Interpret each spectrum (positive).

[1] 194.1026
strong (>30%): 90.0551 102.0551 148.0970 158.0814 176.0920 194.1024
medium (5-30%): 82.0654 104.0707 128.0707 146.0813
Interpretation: Level 3: related to the [M+H]+ ion of a known compound, O=C(O)C(CO)NCC(O)C(O)CO, with -O (-15.9949 Da). Likely C7H15NO5, observed as [M+H]+. Reads as one oxygen fewer (a deoxy form). The formula is firmer than the structure. Retention 19 s.
Peak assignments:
  m/z 194.1024 C7H16NO5+ precursor
  m/z 176.0920 C7H14NO4+
  m/z 158.0814 C7H12NO3+
  m/z 148.0970 C6H14NO3+
  m/z 146.0813 C6H12NO3+
  m/z 128.0707 C6H10NO2+
  m/z 104.0707 C4H10NO2+
  m/z 102.0551 C4H8NO2+
  m/z 90.0551 C3H8NO2+

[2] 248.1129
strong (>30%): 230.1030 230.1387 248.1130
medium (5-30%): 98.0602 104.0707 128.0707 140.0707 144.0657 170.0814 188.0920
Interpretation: Composition C10H18NO6+; not identified further. Retention 22 s.
Peak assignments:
  m/z 248.1130 C10H18NO6+ precursor
  m/z 230.1030 C10H16NO5+
  m/z 188.0920 C8H14NO4+
  m/z 170.0814 C8H12NO3+
  m/z 144.0657 C6H10NO3+
  m/z 140.0707 C7H10NO2+
  m/z 128.0707 C6H10NO2+
  m/z 104.0707 C4H10NO2+
  m/z 98.0602 C5H8NO+

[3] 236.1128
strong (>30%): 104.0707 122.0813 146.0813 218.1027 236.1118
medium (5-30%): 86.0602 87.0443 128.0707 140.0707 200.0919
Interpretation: Composition C9H18NO6+; not identified further. Retention 22 s.
Peak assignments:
  m/z 236.1118 C9H18NO6+ precursor
  m/z 218.1027 C9H16NO5+
  m/z 200.0919 C9H14NO4+
  m/z 146.0813 C6H12NO3+
  m/z 140.0707 C7H10NO2+
  m/z 128.0707 C6H10NO2+
  m/z 122.0813 C4H12NO3+
  m/z 104.0707 C4H10NO2+
  m/z 87.0443 C4H7O2+
  m/z 86.0602 C4H8NO+

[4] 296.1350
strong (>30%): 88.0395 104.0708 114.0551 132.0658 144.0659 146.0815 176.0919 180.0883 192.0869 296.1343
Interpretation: Ion C11H22NO8+, likely [M+H]+ of C11H21NO8; structure open. Class: Carboxylic acids and derivatives. Retention 25 s.
Peak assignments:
  m/z 296.1343 C11H22NO8+ precursor
  m/z 192.0869 C7H14NO5+
  m/z 176.0919 C7H14NO4+
  m/z 146.0815 C6H12NO3+
  m/z 144.0659 C6H10NO3+
  m/z 132.0658 C5H10NO3+
  m/z 114.0551 C5H8NO2+
  m/z 104.0708 C4H10NO2+
  m/z 88.0395 C3H6NO2+

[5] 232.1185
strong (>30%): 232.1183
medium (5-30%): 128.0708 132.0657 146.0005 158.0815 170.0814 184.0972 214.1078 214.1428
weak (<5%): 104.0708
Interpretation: Composition C10H18NO5+; not identified further. Retention 25 s.
Peak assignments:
  m/z 232.1183 C10H18NO5+ precursor
  m/z 214.1078 C10H16NO4+
  m/z 184.0972 C9H14NO3+
  m/z 170.0814 C8H12NO3+
  m/z 158.0815 C7H12NO3+
  m/z 132.0657 C5H10NO3+
  m/z 128.0708 C6H10NO2+
  m/z 104.0708 C4H10NO2+

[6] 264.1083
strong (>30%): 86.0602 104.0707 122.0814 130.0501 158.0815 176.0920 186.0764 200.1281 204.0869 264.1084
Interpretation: Composition C10H18NO7+; not identified further. Class: Carboxylic acids and derivatives. Retention 27 s.
Peak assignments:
  m/z 264.1084 C10H18NO7+ precursor
  m/z 204.0869 C8H14NO5+
  m/z 186.0764 C8H12NO4+
  m/z 176.0920 C7H14NO4+
  m/z 158.0815 C7H12NO3+
  m/z 130.0501 C5H8NO3+
  m/z 122.0814 C4H12NO3+
  m/z 104.0707 C4H10NO2+
  m/z 86.0602 C4H8NO+

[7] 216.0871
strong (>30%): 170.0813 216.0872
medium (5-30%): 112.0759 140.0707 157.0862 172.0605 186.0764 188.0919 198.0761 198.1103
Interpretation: Composition C9H14NO5+; not identified further. Retention 28 s.
Peak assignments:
  m/z 216.0872 C9H14NO5+ precursor
  m/z 198.0761 C9H12NO4+
  m/z 188.0919 C8H14NO4+
  m/z 186.0764 C8H12NO4+
  m/z 172.0605 C7H10NO4+
  m/z 170.0813 C8H12NO3+
  m/z 157.0862 C8H13O3+
  m/z 140.0707 C7H10NO2+
  m/z 112.0759 C6H10NO+

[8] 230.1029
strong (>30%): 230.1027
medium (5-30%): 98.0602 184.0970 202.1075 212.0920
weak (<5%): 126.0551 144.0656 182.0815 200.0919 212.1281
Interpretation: Composition C10H16NO5+; not identified further. Retention 29 s.
Peak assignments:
  m/z 230.1027 C10H16NO5+ precursor
  m/z 212.0920 C10H14NO4+
  m/z 202.1075 C9H16NO4+
  m/z 200.0919 C9H14NO4+
  m/z 184.0970 C9H14NO3+
  m/z 182.0815 C9H12NO3+
  m/z 144.0656 C6H10NO3+
  m/z 126.0551 C6H8NO2+
  m/z 98.0602 C5H8NO+

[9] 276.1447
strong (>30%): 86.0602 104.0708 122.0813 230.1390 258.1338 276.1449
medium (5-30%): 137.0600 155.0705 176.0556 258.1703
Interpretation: Ion C12H22NO6+, likely [M+H]+ of C12H21NO6; structure open. Retention 29 s.
Peak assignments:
  m/z 276.1449 C12H22NO6+ precursor
  m/z 258.1338 C12H20NO5+
  m/z 230.1390 C11H20NO4+
  m/z 176.0556 C6H10NO5+
  m/z 155.0705 C8H11O3+
  m/z 137.0600 C8H9O2+
  m/z 122.0813 C4H12NO3+
  m/z 104.0708 C4H10NO2+
  m/z 86.0602 C4H8NO+

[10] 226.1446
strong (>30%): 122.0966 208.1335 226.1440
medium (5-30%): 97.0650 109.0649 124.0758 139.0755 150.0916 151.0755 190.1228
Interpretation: Ion formula probably C12H20NO3+. Retention 32 s.
Peak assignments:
  m/z 226.1440 C12H20NO3+ precursor
  m/z 208.1335 C12H18NO2+
  m/z 190.1228 C12H16NO+
  m/z 151.0755 C9H11O2+
  m/z 150.0916 C9H12NO+
  m/z 139.0755 C8H11O2+
  m/z 124.0758 C7H10NO+
  m/z 122.0966 C8H12N+
  m/z 109.0649 C7H9O+
  m/z 97.0650 C6H9O+

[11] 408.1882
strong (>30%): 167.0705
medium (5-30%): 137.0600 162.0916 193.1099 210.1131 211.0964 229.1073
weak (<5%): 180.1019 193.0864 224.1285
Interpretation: Ion C17H30NO10+, likely [M+NH4]+ of C17H26O10; structure open. Retention 34 s.
Peak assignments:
  m/z 229.1073 C11H17O5+
  m/z 224.1285 C12H18NO3+
  m/z 211.0964 C11H15O4+
  m/z 210.1131 C11H16NO3+
  m/z 193.0864 C11H13O3+
  m/z 180.1019 C10H14NO2+
  m/z 167.0705 C9H11O3+
  m/z 162.0916 C10H12NO+
  m/z 137.0600 C8H9O2+
Ranked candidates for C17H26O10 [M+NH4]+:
  COc1cc(CC(O)CO)cc(OC)c1OC1OC(CO)C(O)C(O)C1O 0.52
  Todatriol glucoside, COc1cc(CC(O)COC2OC(CO)C(O)C(O)C2O)cc(O)c1OC 0.10
  COc1cc(CC(O)COC2OC(CO)C(O)C(O)C2O)cc(OC)c1O 0.06
  not listed 0.32

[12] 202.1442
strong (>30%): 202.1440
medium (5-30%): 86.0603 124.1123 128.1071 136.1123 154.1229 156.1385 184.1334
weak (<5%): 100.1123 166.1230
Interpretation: Composition C10H20NO3+; not identified further. Retention 36 s.
Peak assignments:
  m/z 202.1440 C10H20NO3+ precursor
  m/z 184.1334 C10H18NO2+
  m/z 166.1230 C10H16NO+
  m/z 156.1385 C9H18NO+
  m/z 154.1229 C9H16NO+
  m/z 136.1123 C9H14N+
  m/z 128.1071 C7H14NO+
  m/z 124.1123 C8H14N+
  m/z 100.1123 C6H14N+
  m/z 86.0603 C4H8NO+

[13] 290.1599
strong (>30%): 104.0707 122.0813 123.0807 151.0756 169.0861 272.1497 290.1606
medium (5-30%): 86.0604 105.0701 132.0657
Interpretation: Ion C13H24NO6+, likely [M+H]+ of C13H23NO6; structure open. Retention 37 s.
Peak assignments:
  m/z 290.1606 C13H24NO6+ precursor
  m/z 272.1497 C13H22NO5+
  m/z 169.0861 C9H13O3+
  m/z 151.0756 C9H11O2+
  m/z 132.0657 C5H10NO3+
  m/z 122.0813 C4H12NO3+
  m/z 105.0701 C8H9+
  m/z 104.0707 C4H10NO2+
  m/z 86.0604 C4H8NO+

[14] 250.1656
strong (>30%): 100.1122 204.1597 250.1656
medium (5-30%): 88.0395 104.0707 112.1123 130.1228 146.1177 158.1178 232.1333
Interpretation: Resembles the [M+H]+ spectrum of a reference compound (CC(C)CC(NCC(O)C(O)CO)C(=O)O, m/z 236.1492); the precursor differs by +CH2. So [M+H]+ of C11H23NO5. The scaffold is a hypothesis. Retention 38 s.
Peak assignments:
  m/z 250.1656 C11H24NO5+ precursor
  m/z 204.1597 C10H22NO3+
  m/z 158.1178 C8H16NO2+
  m/z 146.1177 C7H16NO2+
  m/z 112.1123 C7H14N+
  m/z 104.0707 C4H10NO2+
  m/z 100.1122 C6H14N+
  m/z 88.0395 C3H6NO2+

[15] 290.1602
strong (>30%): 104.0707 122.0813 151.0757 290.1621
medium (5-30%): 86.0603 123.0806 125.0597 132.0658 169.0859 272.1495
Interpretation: Unknown. Retention 42 s.

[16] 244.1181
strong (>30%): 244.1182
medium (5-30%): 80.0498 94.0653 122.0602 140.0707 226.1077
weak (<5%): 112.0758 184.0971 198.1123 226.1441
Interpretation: Composition C11H18NO5+; not identified further. Retention 43 s.
Peak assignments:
  m/z 244.1182 C11H18NO5+ precursor
  m/z 226.1077 C11H16NO4+
  m/z 198.1123 C10H16NO3+
  m/z 184.0971 C9H14NO3+
  m/z 140.0707 C7H10NO2+
  m/z 122.0602 C7H8NO+
  m/z 112.0758 C6H10NO+
  m/z 94.0653 C6H8N+
  m/z 80.0498 C5H6N+

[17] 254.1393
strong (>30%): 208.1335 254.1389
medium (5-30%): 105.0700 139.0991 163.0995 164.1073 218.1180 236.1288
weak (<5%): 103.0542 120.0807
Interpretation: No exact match. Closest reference: a known compound, O=C(O)C(Cc1ccccc1)NCC(O)C(O)CO ([M+H]+ 270.1336), shifted by -15.9949 (-O). Ion C13H20NO4+, neutral C13H19NO4. The formula is firmer than the structure. Retention 44 s.
Peak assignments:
  m/z 254.1389 C13H20NO4+ precursor
  m/z 236.1288 C13H18NO3+
  m/z 218.1180 C13H16NO2+
  m/z 208.1335 C12H18NO2+
  m/z 120.0807 C8H10N+
  m/z 105.0700 C8H9+
  m/z 103.0542 C8H7+

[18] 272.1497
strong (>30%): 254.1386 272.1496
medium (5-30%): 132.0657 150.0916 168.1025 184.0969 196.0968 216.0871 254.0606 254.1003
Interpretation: Composition C13H22NO5+; not identified further. Retention 45 s.
Peak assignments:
  m/z 272.1496 C13H22NO5+ precursor
  m/z 254.1386 C13H20NO4+
  m/z 216.0871 C9H14NO5+
  m/z 196.0968 C10H14NO3+
  m/z 184.0969 C9H14NO3+
  m/z 168.1025 C9H14NO2+
  m/z 150.0916 C9H12NO+
  m/z 132.0657 C5H10NO3+

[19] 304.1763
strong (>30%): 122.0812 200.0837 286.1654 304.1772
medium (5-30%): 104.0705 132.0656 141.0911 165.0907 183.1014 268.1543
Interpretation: Ion formula probably C14H26NO6+. Retention 49 s.
Peak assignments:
  m/z 304.1772 C14H26NO6+ precursor
  m/z 286.1654 C14H24NO5+
  m/z 268.1543 C14H22NO4+
  m/z 200.0837 C13H12O2+•
  m/z 183.1014 C10H15O3+
  m/z 165.0907 C10H13O2+
  m/z 141.0911 C8H13O2+
  m/z 132.0656 C5H10NO3+
  m/z 122.0812 C4H12NO3+
  m/z 104.0705 C4H10NO2+
Ranked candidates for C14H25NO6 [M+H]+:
  O=C(O)CC1(CC(=O)NC(CO)(CO)CO)CCCCC1 0.20
  CC(C)CC1CC(=O)N(CC2(O)OCC(O)C(O)C2O)C1 0.07
  not listed 0.73

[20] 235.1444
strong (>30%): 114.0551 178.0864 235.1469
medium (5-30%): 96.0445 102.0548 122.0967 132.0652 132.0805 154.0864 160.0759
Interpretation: Ion formula probably C13H19N2O2+. Retention 61 s.
Peak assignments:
  m/z 235.1469 C13H19N2O2+ precursor
  m/z 178.0864 C10H12NO2+
  m/z 160.0759 C10H10NO+
  m/z 154.0864 C8H12NO2+
  m/z 132.0805 C9H10N+
  m/z 122.0967 C8H12N+
  m/z 114.0551 C5H8NO2+
  m/z 102.0548 C4H8NO2+
  m/z 96.0445 C5H6NO+

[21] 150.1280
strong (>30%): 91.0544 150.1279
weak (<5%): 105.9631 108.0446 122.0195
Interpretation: Composition C10H16N+; not identified further. Class: Benzene and substituted derivatives. Retention 61 s.
Peak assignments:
  m/z 150.1279 C10H16N+ precursor
  m/z 91.0544 C7H7+

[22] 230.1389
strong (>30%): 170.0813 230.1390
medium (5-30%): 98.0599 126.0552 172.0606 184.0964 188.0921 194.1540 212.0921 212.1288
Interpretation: Ion C11H20NO4+, likely [M+H]+ of C11H19NO4; structure open. Retention 62 s.
Peak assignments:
  m/z 230.1390 C11H20NO4+ precursor
  m/z 212.1288 C11H18NO3+
  m/z 188.0921 C8H14NO4+
  m/z 184.0964 C9H14NO3+
  m/z 172.0606 C7H10NO4+
  m/z 170.0813 C8H12NO3+
  m/z 126.0552 C6H8NO2+
  m/z 98.0599 C5H8NO+

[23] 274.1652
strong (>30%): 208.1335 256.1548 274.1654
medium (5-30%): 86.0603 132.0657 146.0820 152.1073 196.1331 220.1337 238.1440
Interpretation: Composition C13H24NO5+; not identified further. Retention 62 s.
Peak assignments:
  m/z 274.1654 C13H24NO5+ precursor
  m/z 256.1548 C13H22NO4+
  m/z 238.1440 C13H20NO3+
  m/z 220.1337 C13H18NO2+
  m/z 208.1335 C12H18NO2+
  m/z 196.1331 C11H18NO2+
  m/z 152.1073 C9H14NO+
  m/z 146.0820 C6H12NO3+
  m/z 132.0657 C5H10NO3+
  m/z 86.0603 C4H8NO+

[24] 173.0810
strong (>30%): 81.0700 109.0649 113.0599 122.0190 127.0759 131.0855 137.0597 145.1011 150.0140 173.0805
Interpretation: Composition C8H13O4+; not identified further. Retention 66 s.
Peak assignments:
  m/z 173.0805 C8H13O4+ precursor
  m/z 137.0597 C8H9O2+
  m/z 127.0759 C7H11O2+
  m/z 113.0599 C6H9O2+
  m/z 109.0649 C7H9O+
  m/z 81.0700 C6H9+

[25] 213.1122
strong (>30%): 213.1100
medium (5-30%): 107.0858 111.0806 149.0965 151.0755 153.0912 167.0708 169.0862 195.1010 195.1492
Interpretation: Unknown. Retention 72 s.

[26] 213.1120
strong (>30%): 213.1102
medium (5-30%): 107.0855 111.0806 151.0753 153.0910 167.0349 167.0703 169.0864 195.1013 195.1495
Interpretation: No confident match or formula. Retention 78 s.

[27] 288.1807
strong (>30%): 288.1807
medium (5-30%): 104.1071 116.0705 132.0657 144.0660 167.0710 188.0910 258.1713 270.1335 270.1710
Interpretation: Composition C14H26NO5+; not identified further. Class: Carboxylic acids and derivatives. Retention 90 s.
Peak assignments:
  m/z 288.1807 C14H26NO5+ precursor
  m/z 270.1710 C14H24NO4+
  m/z 258.1713 C13H24NO4+
  m/z 188.0910 C8H14NO4+
  m/z 144.0660 C6H10NO3+
  m/z 132.0657 C5H10NO3+
  m/z 116.0705 C5H10NO2+
  m/z 104.1071 C5H14NO+

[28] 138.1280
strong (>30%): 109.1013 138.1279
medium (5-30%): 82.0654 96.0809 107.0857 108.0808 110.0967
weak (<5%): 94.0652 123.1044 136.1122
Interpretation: Composition C9H16N+; not identified further. Retention 98 s.
Peak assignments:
  m/z 138.1279 C9H16N+ precursor
  m/z 110.0967 C7H12N+
  m/z 109.1013 C8H13+
  m/z 108.0808 C7H10N+
  m/z 107.0857 C8H11+
  m/z 96.0809 C6H10N+
  m/z 94.0652 C6H8N+
  m/z 82.0654 C5H8N+

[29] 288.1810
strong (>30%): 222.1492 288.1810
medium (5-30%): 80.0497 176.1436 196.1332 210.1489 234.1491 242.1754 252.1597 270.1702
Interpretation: Composition C14H26NO5+; not identified further. Retention 132 s.
Peak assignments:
  m/z 288.1810 C14H26NO5+ precursor
  m/z 270.1702 C14H24NO4+
  m/z 252.1597 C14H22NO3+
  m/z 242.1754 C13H24NO3+
  m/z 234.1491 C14H20NO2+
  m/z 222.1492 C13H20NO2+
  m/z 210.1489 C12H20NO2+
  m/z 196.1332 C11H18NO2+
  m/z 176.1436 C12H18N+
  m/z 80.0497 C5H6N+

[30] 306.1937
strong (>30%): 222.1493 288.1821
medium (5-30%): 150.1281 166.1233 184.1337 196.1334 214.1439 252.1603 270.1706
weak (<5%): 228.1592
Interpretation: Ion C14H28NO6+, likely [M+H]+ of C14H27NO6; structure open. Retention 132 s.
Peak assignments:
  m/z 288.1821 C14H26NO5+
  m/z 270.1706 C14H24NO4+
  m/z 252.1603 C14H22NO3+
  m/z 228.1592 C12H22NO3+
  m/z 222.1493 C13H20NO2+
  m/z 214.1439 C11H20NO3+
  m/z 196.1334 C11H18NO2+
  m/z 184.1337 C10H18NO2+
  m/z 166.1233 C10H16NO+
  m/z 150.1281 C10H16N+

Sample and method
Source given for the study: Homo sapiens
Acquired on: Q Exactive
Preparation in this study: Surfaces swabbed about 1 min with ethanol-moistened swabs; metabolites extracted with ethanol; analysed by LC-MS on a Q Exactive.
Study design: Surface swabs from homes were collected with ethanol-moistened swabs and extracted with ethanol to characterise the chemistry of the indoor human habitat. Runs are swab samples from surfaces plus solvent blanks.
Material: surface swab
Setting: house
Extract: ethanol
Title: Homechem LCMS data
Accession: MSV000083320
